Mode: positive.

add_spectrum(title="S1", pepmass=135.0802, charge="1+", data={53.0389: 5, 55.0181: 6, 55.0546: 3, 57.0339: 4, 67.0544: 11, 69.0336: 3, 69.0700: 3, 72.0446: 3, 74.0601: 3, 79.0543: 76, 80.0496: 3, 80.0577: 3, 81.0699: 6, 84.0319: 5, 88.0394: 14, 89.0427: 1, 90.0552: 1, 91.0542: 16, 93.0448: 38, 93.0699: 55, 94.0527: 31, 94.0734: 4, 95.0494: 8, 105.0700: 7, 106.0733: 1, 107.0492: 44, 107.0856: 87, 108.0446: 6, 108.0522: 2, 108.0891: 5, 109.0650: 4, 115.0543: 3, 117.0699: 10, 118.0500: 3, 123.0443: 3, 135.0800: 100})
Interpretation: Composition C9H11O+; not identified further. Eluted at 7 s.
Peak assignments: m/z 53.0389 C4H5+; m/z 55.0181 C3H3O+; m/z 57.0339 C3H5O+; m/z 67.0544 C5H7+; m/z 79.0543 C6H7+; m/z 81.0699 C6H9+; m/z 91.0542 C7H7+; m/z 93.0699 C7H9+; m/z 95.0494 C6H7O+; m/z 105.0700 C8H9+; m/z 107.0492 C7H7O+; m/z 107.0856 C8H11+; m/z 109.0650 C7H9O+; m/z 117.0699 C9H9+; m/z 135.0800 C9H11O+ (precursor)

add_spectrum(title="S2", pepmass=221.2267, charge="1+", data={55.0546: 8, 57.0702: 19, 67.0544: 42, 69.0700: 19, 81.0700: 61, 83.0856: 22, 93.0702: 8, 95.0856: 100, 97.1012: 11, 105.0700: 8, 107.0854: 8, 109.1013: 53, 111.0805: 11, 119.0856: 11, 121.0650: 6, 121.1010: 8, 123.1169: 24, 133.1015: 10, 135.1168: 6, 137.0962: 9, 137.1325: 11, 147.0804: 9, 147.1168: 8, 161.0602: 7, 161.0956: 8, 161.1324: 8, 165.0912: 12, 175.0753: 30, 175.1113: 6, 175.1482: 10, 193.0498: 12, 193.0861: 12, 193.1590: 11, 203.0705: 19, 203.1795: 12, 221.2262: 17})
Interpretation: Composition C16H29+; not identified further. Eluted at 8 s.
Peak assignments: m/z 55.0546 C4H7+; m/z 57.0702 C4H9+; m/z 67.0544 C5H7+; m/z 69.0700 C5H9+; m/z 81.0700 C6H9+; m/z 83.0856 C6H11+; m/z 93.0702 C7H9+; m/z 95.0856 C7H11+; m/z 97.1012 C7H13+; m/z 107.0854 C8H11+; m/z 109.1013 C8H13+; m/z 121.1010 C9H13+; m/z 123.1169 C9H15+; m/z 135.1168 C10H15+; m/z 137.1325 C10H17+; m/z 221.2262 C16H29+ (precursor)
Structure candidates for C16H30O [M+H-H2O]+, most likely first: 0.05 hexadeca-1,3-dien-6-ol, C=CC=CCC(O)CCCCCCCCCC; 0.95 other

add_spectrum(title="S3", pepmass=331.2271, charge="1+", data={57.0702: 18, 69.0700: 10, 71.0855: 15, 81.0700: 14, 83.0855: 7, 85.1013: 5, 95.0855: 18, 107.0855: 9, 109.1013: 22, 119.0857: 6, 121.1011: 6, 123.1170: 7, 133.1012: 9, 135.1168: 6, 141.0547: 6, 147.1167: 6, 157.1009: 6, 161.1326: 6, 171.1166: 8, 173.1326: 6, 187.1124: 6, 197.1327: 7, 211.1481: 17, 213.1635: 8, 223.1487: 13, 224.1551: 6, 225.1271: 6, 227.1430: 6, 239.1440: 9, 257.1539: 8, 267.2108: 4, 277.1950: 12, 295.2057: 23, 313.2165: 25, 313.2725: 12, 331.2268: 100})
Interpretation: Composition C21H31O3+; not identified further. Eluted at 8 s.
Peak assignments: m/z 57.0702 C4H9+; m/z 69.0700 C5H9+; m/z 71.0855 C5H11+; m/z 81.0700 C6H9+; m/z 83.0855 C6H11+; m/z 85.1013 C6H13+; m/z 95.0855 C7H11+; m/z 107.0855 C8H11+; m/z 109.1013 C8H13+; m/z 119.0857 C9H11+; m/z 121.1011 C9H13+; m/z 123.1170 C9H15+; m/z 133.1012 C10H13+; m/z 135.1168 C10H15+; m/z 141.0547 C7H9O3+; m/z 147.1167 C11H15+; m/z 157.1009 C12H13+; m/z 161.1326 C12H17+; m/z 171.1166 C13H15+; m/z 173.1326 C13H17+; m/z 187.1124 C13H15O+; m/z 197.1327 C15H17+; m/z 211.1481 C16H19+; m/z 213.1635 C16H21+; m/z 224.1551 C17H20+•; m/z 227.1430 C16H19O+; m/z 257.1539 C17H21O2+; m/z 267.2108 C20H27+; m/z 277.1950 C21H25+; m/z 295.2057 C21H27O+; m/z 313.2165 C21H29O2+; m/z 331.2268 C21H31O3+ (precursor)

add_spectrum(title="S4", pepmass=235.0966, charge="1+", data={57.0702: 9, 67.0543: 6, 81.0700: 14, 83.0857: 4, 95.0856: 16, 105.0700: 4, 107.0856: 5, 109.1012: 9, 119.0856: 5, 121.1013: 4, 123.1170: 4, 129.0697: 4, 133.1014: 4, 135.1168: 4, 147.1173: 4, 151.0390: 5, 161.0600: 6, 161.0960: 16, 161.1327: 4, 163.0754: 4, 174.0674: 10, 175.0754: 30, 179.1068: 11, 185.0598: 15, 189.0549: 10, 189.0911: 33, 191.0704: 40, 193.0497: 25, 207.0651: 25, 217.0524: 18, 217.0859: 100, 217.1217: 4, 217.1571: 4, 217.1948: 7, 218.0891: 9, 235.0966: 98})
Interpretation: Likely formula C13H14O4 ([M+H]+, ion C13H15O4+). Eluted at 8 s.
Peak assignments: m/z 57.0702 C4H9+; m/z 67.0543 C5H7+; m/z 81.0700 C6H9+; m/z 83.0857 C6H11+; m/z 95.0856 C7H11+; m/z 107.0856 C8H11+; m/z 119.0856 C9H11+; m/z 121.1013 C9H13+; m/z 133.1014 C10H13+; m/z 151.0390 C8H7O3+; m/z 161.0600 C10H9O2+; m/z 161.0960 C11H13O+; m/z 163.0754 C10H11O2+; m/z 175.0754 C11H11O2+; m/z 179.1068 C11H15O2+; m/z 185.0598 C12H9O2+; m/z 189.0549 C11H9O3+; m/z 189.0911 C12H13O2+; m/z 191.0704 C11H11O3+; m/z 193.0497 C10H9O4+; m/z 207.0651 C11H11O4+; m/z 217.0859 C13H13O3+; m/z 235.0966 C13H15O4+ (precursor)

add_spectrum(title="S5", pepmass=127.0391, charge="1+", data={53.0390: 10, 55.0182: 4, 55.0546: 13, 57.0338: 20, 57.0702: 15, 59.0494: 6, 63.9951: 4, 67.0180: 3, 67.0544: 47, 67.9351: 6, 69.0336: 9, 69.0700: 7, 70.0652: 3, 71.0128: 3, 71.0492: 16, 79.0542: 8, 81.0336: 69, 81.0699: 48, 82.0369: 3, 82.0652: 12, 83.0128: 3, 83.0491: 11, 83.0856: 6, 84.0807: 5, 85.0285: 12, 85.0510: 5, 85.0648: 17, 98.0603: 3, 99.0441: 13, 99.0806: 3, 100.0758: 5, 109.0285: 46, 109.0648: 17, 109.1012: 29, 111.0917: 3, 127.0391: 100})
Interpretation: Composition C6H7O3+; not identified further. Eluted at 9 s.
Peak assignments: m/z 53.0390 C4H5+; m/z 55.0182 C3H3O+; m/z 55.0546 C4H7+; m/z 57.0338 C3H5O+; m/z 67.0180 C4H3O+; m/z 69.0336 C4H5O+; m/z 71.0128 C3H3O2+; m/z 71.0492 C4H7O+; m/z 81.0336 C5H5O+; m/z 83.0128 C4H3O2+; m/z 83.0491 C5H7O+; m/z 85.0285 C4H5O2+; m/z 99.0441 C5H7O2+; m/z 109.0285 C6H5O2+; m/z 127.0391 C6H7O3+ (precursor)

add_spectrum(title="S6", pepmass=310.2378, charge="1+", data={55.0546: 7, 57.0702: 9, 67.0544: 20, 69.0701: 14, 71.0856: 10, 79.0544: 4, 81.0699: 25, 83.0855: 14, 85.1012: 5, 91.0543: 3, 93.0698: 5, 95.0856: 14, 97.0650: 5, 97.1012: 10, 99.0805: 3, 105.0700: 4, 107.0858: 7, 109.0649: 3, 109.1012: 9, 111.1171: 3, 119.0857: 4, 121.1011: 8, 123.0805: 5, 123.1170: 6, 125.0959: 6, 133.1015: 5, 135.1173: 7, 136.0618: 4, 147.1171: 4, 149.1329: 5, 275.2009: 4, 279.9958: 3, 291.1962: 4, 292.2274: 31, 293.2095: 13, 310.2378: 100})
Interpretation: Composition C18H32NO3+; not identified further. Eluted at 9 s.
Peak assignments: m/z 55.0546 C4H7+; m/z 57.0702 C4H9+; m/z 67.0544 C5H7+; m/z 69.0701 C5H9+; m/z 71.0856 C5H11+; m/z 79.0544 C6H7+; m/z 81.0699 C6H9+; m/z 83.0855 C6H11+; m/z 85.1012 C6H13+; m/z 91.0543 C7H7+; m/z 93.0698 C7H9+; m/z 95.0856 C7H11+; m/z 97.0650 C6H9O+; m/z 97.1012 C7H13+; m/z 99.0805 C6H11O+; m/z 105.0700 C8H9+; m/z 107.0858 C8H11+; m/z 109.0649 C7H9O+; m/z 109.1012 C8H13+; m/z 111.1171 C8H15+; m/z 119.0857 C9H11+; m/z 121.1011 C9H13+; m/z 123.0805 C8H11O+; m/z 123.1170 C9H15+; m/z 125.0959 C8H13O+; m/z 133.1015 C10H13+; m/z 135.1173 C10H15+; m/z 147.1171 C11H15+; m/z 149.1329 C11H17+; m/z 275.2009 C18H27O2+; m/z 292.2274 C18H30NO2+; m/z 310.2378 C18H32NO3+ (precursor)

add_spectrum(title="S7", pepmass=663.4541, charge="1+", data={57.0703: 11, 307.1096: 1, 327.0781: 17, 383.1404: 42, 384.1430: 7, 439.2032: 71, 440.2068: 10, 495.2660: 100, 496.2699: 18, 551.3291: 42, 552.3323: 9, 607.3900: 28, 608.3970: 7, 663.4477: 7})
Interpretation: Tris(2,4-di-tert-butylphenyl)phosphate, C42H63O4P, [M+H]+, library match (level 2). SMILES CC(C)(C)c1ccc(OP(=O)(Oc2ccc(C(C)(C)C)cc2C(C)(C)C)Oc2ccc(C(C)(C)C)cc2C(C)(C)C)c(C(C)(C)C)c1 Isomers are not excluded. Compound class: Organic acids and derivatives / Organic phosphoric acids and derivatives. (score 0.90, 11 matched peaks). Eluted at 9 s.
Peak assignments: m/z 327.0781 C18H16O4P+; m/z 383.1404 C22H24O4P+; m/z 439.2032 C26H32O4P+; m/z 495.2660 C30H40O4P+; m/z 551.3291 C34H48O4P+; m/z 607.3900 C38H56O4P+; m/z 663.4477 C42H64O4P+ (precursor)

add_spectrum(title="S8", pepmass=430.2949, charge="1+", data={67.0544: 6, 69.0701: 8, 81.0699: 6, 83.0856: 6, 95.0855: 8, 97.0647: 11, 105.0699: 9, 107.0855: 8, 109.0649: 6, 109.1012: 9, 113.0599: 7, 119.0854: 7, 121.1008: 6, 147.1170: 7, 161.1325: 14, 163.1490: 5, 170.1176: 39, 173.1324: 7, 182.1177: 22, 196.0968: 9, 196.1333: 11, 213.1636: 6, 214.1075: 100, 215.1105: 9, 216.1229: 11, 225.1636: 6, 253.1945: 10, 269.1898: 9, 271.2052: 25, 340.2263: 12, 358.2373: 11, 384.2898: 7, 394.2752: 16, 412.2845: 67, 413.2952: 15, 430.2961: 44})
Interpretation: C26H39NO4, [M+H]+: CCC(C)c1c(O)c(C(=O)C2C3C(C)CC(C)CC3C=CC2C2(C)OC2C)c(O)n1C or an isomer (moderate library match). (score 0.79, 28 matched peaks). Eluted at 10 s.
Peak assignments: m/z 69.0701 C5H9+; m/z 81.0699 C6H9+; m/z 95.0855 C7H11+; m/z 97.0647 C6H9O+; m/z 105.0699 C8H9+; m/z 107.0855 C8H11+; m/z 109.1012 C8H13+; m/z 119.0854 C9H11+; m/z 121.1008 C9H13+; m/z 147.1170 C11H15+; m/z 161.1325 C12H17+; m/z 163.1490 C12H19+; m/z 170.1176 C9H16NO2+; m/z 182.1177 C10H16NO2+; m/z 196.0968 C10H14NO3+; m/z 196.1333 C11H18NO2+; m/z 213.1636 C16H21+; m/z 214.1075 C10H16NO4+; m/z 225.1636 C17H21+; m/z 340.2263 C22H30NO2+; m/z 358.2373 C22H32NO3+; m/z 384.2898 C25H38NO2+; m/z 394.2752 C26H36NO2+; m/z 412.2845 C26H38NO3+; m/z 430.2961 C26H40NO4+ (precursor)

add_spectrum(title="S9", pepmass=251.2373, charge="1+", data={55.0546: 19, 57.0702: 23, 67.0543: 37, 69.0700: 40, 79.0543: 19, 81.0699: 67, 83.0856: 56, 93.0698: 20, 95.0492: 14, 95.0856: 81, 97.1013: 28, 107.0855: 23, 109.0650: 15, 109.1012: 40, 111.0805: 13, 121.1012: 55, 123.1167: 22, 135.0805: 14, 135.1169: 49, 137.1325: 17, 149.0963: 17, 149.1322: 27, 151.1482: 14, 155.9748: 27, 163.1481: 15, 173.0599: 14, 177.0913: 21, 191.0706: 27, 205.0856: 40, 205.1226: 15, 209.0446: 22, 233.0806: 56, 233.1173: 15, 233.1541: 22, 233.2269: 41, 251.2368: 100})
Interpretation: Composition C17H31O+; not identified further. Eluted at 10 s.
Peak assignments: m/z 55.0546 C4H7+; m/z 57.0702 C4H9+; m/z 67.0543 C5H7+; m/z 69.0700 C5H9+; m/z 79.0543 C6H7+; m/z 81.0699 C6H9+; m/z 83.0856 C6H11+; m/z 93.0698 C7H9+; m/z 95.0492 C6H7O+; m/z 95.0856 C7H11+; m/z 97.1013 C7H13+; m/z 107.0855 C8H11+; m/z 109.0650 C7H9O+; m/z 109.1012 C8H13+; m/z 111.0805 C7H11O+; m/z 121.1012 C9H13+; m/z 123.1167 C9H15+; m/z 135.1169 C10H15+; m/z 137.1325 C10H17+; m/z 149.1322 C11H17+; m/z 151.1482 C11H19+; m/z 163.1481 C12H19+; m/z 233.2269 C17H29+; m/z 251.2368 C17H31O+ (precursor)

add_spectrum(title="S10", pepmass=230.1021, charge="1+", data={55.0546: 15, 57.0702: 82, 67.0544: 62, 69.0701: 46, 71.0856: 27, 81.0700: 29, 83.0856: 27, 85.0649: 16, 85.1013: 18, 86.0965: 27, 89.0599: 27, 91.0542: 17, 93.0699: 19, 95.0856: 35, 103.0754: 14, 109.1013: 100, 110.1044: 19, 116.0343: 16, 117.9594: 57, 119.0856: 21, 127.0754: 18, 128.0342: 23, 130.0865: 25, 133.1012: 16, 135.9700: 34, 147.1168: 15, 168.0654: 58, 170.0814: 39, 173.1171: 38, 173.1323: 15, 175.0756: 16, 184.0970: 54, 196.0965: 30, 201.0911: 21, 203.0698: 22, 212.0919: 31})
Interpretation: Composition C10H16NO5+; not identified further. Eluted at 11 s.
Peak assignments: m/z 55.0546 C4H7+; m/z 57.0702 C4H9+; m/z 67.0544 C5H7+; m/z 69.0701 C5H9+; m/z 71.0856 C5H11+; m/z 81.0700 C6H9+; m/z 83.0856 C6H11+; m/z 85.0649 C5H9O+; m/z 85.1013 C6H13+; m/z 86.0965 C5H12N+; m/z 89.0599 C4H9O2+; m/z 91.0542 C7H7+; m/z 93.0699 C7H9+; m/z 95.0856 C7H11+; m/z 103.0754 C5H11O2+; m/z 109.1013 C8H13+; m/z 116.0343 C4H6NO3+; m/z 119.0856 C9H11+; m/z 127.0754 C7H11O2+; m/z 128.0342 C5H6NO3+; m/z 130.0865 C6H12NO2+; m/z 168.0654 C8H10NO3+; m/z 170.0814 C8H12NO3+; m/z 184.0970 C9H14NO3+; m/z 212.0919 C10H14NO4+

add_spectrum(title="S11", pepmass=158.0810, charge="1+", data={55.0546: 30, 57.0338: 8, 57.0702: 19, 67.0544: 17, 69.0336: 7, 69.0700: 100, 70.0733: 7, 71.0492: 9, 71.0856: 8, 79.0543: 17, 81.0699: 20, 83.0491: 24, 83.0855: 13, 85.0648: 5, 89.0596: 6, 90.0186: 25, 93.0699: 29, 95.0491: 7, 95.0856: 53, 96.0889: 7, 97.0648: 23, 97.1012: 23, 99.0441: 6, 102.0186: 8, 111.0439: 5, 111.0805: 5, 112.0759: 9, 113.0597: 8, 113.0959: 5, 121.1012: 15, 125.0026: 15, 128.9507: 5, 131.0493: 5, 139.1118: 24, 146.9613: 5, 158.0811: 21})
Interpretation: Likely formula C7H11NO3 ([M+H]+, ion C7H12NO3+). Eluted at 11 s.
Peak assignments: m/z 55.0546 C4H7+; m/z 57.0338 C3H5O+; m/z 57.0702 C4H9+; m/z 67.0544 C5H7+; m/z 69.0336 C4H5O+; m/z 69.0700 C5H9+; m/z 71.0492 C4H7O+; m/z 71.0856 C5H11+; m/z 79.0543 C6H7+; m/z 81.0699 C6H9+; m/z 83.0491 C5H7O+; m/z 83.0855 C6H11+; m/z 85.0648 C5H9O+; m/z 89.0596 C4H9O2+; m/z 90.0186 C2H4NO3+; m/z 95.0491 C6H7O+; m/z 97.0648 C6H9O+; m/z 99.0441 C5H7O2+; m/z 102.0186 C3H4NO3+; m/z 111.0439 C6H7O2+; m/z 112.0759 C6H10NO+; m/z 113.0597 C6H9O2+; m/z 158.0811 C7H12NO3+ (precursor)

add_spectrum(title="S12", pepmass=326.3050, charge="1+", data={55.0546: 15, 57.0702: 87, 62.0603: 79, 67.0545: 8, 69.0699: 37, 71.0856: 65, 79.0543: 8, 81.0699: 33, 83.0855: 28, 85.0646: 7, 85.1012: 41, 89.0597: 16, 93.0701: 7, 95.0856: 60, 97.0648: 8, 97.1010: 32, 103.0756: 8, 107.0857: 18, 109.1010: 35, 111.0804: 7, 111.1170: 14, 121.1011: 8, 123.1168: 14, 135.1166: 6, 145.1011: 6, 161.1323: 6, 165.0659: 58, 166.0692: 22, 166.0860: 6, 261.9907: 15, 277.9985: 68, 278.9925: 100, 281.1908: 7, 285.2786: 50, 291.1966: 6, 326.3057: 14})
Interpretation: Fragments are those of a N-acylethanolamine. Mass fits NAE 18:1, C20H39NO2, as [M+H]+. Eluted at 11 s.
Peak assignments: m/z 55.0546 C4H7+; m/z 57.0702 C4H9+; m/z 62.0603 C2H8NO+; m/z 67.0545 C5H7+; m/z 69.0699 C5H9+; m/z 71.0856 C5H11+; m/z 79.0543 C6H7+; m/z 81.0699 C6H9+; m/z 83.0855 C6H11+; m/z 85.0646 C5H9O+; m/z 85.1012 C6H13+; m/z 93.0701 C7H9+; m/z 95.0856 C7H11+; m/z 97.0648 C6H9O+; m/z 97.1010 C7H13+; m/z 103.0756 C5H11O2+; m/z 107.0857 C8H11+; m/z 109.1010 C8H13+; m/z 111.0804 C7H11O+; m/z 111.1170 C8H15+; m/z 121.1011 C9H13+; m/z 123.1168 C9H15+; m/z 135.1166 C10H15+; m/z 145.1011 C11H13+; m/z 161.1323 C12H17+; m/z 285.2786 C18H37O2+; m/z 326.3057 C20H40NO2+ (precursor)

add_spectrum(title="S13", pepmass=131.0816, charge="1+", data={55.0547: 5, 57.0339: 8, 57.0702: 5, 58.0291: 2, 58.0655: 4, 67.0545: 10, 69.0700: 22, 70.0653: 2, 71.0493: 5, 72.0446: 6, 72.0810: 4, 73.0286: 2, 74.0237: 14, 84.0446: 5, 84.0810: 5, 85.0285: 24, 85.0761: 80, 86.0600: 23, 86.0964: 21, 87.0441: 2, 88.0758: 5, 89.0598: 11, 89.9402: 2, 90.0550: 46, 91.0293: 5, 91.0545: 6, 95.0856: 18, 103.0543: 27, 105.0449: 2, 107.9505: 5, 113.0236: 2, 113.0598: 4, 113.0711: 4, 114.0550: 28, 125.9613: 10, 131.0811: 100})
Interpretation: Composition C5H11N2O2+; not identified further. Eluted at 12 s.
Peak assignments: m/z 55.0547 C4H7+; m/z 57.0339 C3H5O+; m/z 57.0702 C4H9+; m/z 58.0655 C3H8N+; m/z 71.0493 C4H7O+; m/z 72.0446 C3H6NO+; m/z 72.0810 C4H10N+; m/z 74.0237 C2H4NO2+; m/z 84.0446 C4H6NO+; m/z 85.0285 C4H5O2+; m/z 85.0761 C4H9N2+; m/z 86.0600 C4H8NO+; m/z 88.0758 C4H10NO+; m/z 89.0598 C4H9O2+; m/z 90.0550 C3H8NO2+; m/z 113.0711 C5H9N2O+; m/z 114.0550 C5H8NO2+; m/z 131.0811 C5H11N2O2+ (precursor)

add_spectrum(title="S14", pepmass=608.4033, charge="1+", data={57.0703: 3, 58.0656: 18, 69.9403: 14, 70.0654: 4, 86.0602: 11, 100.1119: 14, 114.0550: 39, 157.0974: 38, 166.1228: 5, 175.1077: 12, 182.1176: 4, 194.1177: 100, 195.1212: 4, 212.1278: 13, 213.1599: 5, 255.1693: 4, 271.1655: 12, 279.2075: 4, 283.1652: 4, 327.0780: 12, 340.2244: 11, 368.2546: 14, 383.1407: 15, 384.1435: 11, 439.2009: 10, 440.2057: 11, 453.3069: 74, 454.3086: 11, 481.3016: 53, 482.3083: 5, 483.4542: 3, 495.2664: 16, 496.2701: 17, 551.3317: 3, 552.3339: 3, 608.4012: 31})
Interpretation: Likely formula C31H53N5O7 ([M+H]+, ion C31H54N5O7+). Class: Peptidomimetics. Eluted at 12 s.
Peak assignments: m/z 58.0656 C3H8N+; m/z 70.0654 C4H8N+; m/z 86.0602 C4H8NO+; m/z 100.1119 C6H14N+; m/z 114.0550 C5H8NO2+; m/z 157.0974 C7H13N2O2+; m/z 166.1228 C10H16NO+; m/z 175.1077 C7H15N2O3+; m/z 194.1177 C11H16NO2+; m/z 212.1278 C11H18NO3+; m/z 213.1599 C11H21N2O2+; m/z 271.1655 C13H23N2O4+; m/z 279.2075 C16H27N2O2+; m/z 283.1652 C14H23N2O4+; m/z 368.2546 C19H34N3O4+; m/z 453.3069 C23H41N4O5+; m/z 481.3016 C24H41N4O6+; m/z 608.4012 C31H54N5O7+ (precursor)
Structure candidates for C31H53N5O7 [M+H]+, most likely first: 0.07 CCC(C)C1NC(=O)C2CCCN2C(=O)C(C(C)CC)OC(=O)CCNC(=O)C(C)N(C)C(=O)C(C(C)CC)N(C)C1=O; 0.06 CCC(C)C1N=C(O)C2CCCN2C(=O)C(CC(C)C)OC(=O)CCN=C(O)C(C)N(C)C(=O)C(C(C)CC)N(C)C1=O; 0.87 other

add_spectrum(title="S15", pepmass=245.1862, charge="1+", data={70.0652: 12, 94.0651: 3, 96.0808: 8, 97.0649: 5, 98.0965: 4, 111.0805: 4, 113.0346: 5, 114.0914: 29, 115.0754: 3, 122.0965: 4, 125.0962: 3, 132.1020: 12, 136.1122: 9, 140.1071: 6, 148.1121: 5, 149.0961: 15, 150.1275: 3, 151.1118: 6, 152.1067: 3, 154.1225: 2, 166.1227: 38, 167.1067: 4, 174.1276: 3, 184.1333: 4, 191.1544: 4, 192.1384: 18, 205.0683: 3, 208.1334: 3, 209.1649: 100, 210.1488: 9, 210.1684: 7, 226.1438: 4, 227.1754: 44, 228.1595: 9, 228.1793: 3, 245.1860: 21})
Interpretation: Composition C12H25N2O3+; not identified further. Eluted at 14 s.
Peak assignments: m/z 70.0652 C4H8N+; m/z 96.0808 C6H10N+; m/z 97.0649 C6H9O+; m/z 111.0805 C7H11O+; m/z 113.0346 C4H5N2O2+; m/z 114.0914 C6H12NO+; m/z 122.0965 C8H12N+; m/z 132.1020 C6H14NO2+; m/z 136.1122 C9H14N+; m/z 140.1071 C8H14NO+; m/z 148.1121 C10H14N+; m/z 149.0961 C10H13O+; m/z 151.1118 C10H15O+; m/z 166.1227 C10H16NO+; m/z 184.1333 C10H18NO2+; m/z 191.1544 C12H19N2+; m/z 192.1384 C12H18NO+; m/z 209.1649 C12H21N2O+; m/z 210.1488 C12H20NO2+; m/z 227.1754 C12H23N2O2+; m/z 228.1595 C12H22NO3+; m/z 245.1860 C12H25N2O3+ (precursor)

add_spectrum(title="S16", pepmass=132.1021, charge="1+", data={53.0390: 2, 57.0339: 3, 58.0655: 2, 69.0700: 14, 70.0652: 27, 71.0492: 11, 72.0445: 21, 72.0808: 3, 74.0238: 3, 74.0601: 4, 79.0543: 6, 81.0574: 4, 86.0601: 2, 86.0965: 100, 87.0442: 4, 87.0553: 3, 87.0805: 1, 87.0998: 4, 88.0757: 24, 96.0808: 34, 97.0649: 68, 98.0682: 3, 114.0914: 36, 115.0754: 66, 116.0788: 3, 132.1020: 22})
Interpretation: Likely formula C6H13NO2 ([M+H]+, ion C6H14NO2+). Eluted at 15 s.
Peak assignments: m/z 69.0700 C5H9+; m/z 70.0652 C4H8N+; m/z 71.0492 C4H7O+; m/z 72.0445 C3H6NO+; m/z 74.0601 C3H8NO+; m/z 79.0543 C6H7+; m/z 86.0965 C5H12N+; m/z 87.0442 C4H7O2+; m/z 88.0757 C4H10NO+; m/z 96.0808 C6H10N+; m/z 97.0649 C6H9O+; m/z 114.0914 C6H12NO+; m/z 115.0754 C6H11O2+; m/z 132.1020 C6H14NO2+ (precursor)
Structure candidates for C6H13NO2 [M+H]+, most likely first: 0.16 3-amino-4-hydroxy-3-methylpentan-2-one, CC(=O)C(C)(N)C(C)O; 0.13 3-amino-5-hydroxyhexan-2-one, CC(=O)C(N)CC(C)O; 0.10 2-amino-5-hydroxyhexan-3-one, CC(O)CC(=O)C(C)N; 0.04 4-amino-5-hydroxyhexan-3-one, CCC(=O)C(N)C(C)O; 0.03 2-amino-4-hydroxy-2-methylpentanal, CC(O)CC(C)(N)C=O; 0.54 other

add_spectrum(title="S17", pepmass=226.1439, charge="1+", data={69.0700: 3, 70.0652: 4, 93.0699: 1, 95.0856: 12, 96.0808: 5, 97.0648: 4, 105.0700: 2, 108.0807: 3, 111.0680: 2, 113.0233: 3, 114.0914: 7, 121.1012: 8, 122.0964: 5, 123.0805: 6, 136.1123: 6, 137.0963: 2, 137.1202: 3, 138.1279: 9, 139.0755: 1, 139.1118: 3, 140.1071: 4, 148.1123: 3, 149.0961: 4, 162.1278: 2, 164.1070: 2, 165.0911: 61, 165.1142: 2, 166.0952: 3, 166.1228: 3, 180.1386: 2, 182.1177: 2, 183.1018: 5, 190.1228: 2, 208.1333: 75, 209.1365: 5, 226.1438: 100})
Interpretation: Composition C12H20NO3+; not identified further. Eluted at 16 s.
Peak assignments: m/z 69.0700 C5H9+; m/z 70.0652 C4H8N+; m/z 95.0856 C7H11+; m/z 96.0808 C6H10N+; m/z 97.0648 C6H9O+; m/z 114.0914 C6H12NO+; m/z 121.1012 C9H13+; m/z 122.0964 C8H12N+; m/z 123.0805 C8H11O+; m/z 136.1123 C9H14N+; m/z 138.1279 C9H16N+; m/z 139.1118 C9H15O+; m/z 140.1071 C8H14NO+; m/z 149.0961 C10H13O+; m/z 165.0911 C10H13O2+; m/z 183.1018 C10H15O3+; m/z 208.1333 C12H18NO2+; m/z 226.1438 C12H20NO3+ (precursor)

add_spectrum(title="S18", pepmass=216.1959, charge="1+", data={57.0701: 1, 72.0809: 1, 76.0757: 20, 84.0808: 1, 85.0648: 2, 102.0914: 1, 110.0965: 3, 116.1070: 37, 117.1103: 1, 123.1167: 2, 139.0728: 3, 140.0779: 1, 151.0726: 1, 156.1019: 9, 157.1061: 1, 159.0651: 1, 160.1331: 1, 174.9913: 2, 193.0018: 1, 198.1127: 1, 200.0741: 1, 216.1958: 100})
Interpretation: Likely formula C12H25NO2 ([M+H]+, ion C12H26NO2+). Eluted at 17 s.
Peak assignments: m/z 76.0757 C3H10NO+; m/z 85.0648 C5H9O+; m/z 110.0965 C7H12N+; m/z 116.1070 C6H14NO+; m/z 123.1167 C9H15+; m/z 216.1958 C12H26NO2+ (precursor)
Structure candidates for C12H25NO2 [M+H]+, most likely first: 0.30 1-(2-hydroxypropyl)-2,2,6,6-tetramethylpiperidin-4-ol, CC(O)CN1C(C)(C)CC(O)CC1(C)C; 0.08 1-(3-hydroxypropyl)-2,2,6,6-tetramethylpiperidin-4-ol, CC1(C)CC(O)CC(C)(C)N1CCCO (in silico); 0.04 1-(2-methoxyethyl)-2,2,6,6-tetramethylpiperidin-4-ol, COCCN1C(C)(C)CC(O)CC1(C)C; 0.58 other

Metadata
Organism: Alternaria
MS platform: Q Exactive
Study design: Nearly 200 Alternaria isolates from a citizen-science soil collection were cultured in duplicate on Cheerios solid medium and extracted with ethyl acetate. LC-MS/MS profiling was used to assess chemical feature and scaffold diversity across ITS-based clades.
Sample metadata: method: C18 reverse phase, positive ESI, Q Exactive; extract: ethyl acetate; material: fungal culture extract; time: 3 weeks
Dataset: Chemical and Genetic Fungal Diversity
Keywords: LCMS, ALTERNARIA
Repository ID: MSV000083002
